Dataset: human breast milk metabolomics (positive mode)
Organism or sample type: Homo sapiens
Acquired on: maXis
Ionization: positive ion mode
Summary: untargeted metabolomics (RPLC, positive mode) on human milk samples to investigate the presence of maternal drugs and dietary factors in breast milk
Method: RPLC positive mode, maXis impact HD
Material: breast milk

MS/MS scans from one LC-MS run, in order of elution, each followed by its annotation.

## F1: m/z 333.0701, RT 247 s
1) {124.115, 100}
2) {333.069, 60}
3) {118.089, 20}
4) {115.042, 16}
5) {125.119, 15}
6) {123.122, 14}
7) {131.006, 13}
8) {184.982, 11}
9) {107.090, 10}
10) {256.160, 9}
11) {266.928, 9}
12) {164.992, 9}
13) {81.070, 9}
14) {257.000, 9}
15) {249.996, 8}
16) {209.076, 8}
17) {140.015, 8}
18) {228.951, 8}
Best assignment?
Unknown.

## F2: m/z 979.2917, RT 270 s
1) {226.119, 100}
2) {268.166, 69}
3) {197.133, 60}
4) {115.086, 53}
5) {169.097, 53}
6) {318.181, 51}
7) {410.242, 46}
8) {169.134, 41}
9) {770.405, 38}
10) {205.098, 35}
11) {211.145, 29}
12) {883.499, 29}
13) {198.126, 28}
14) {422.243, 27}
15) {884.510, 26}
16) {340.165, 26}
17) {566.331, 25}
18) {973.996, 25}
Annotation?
No confident match or formula.
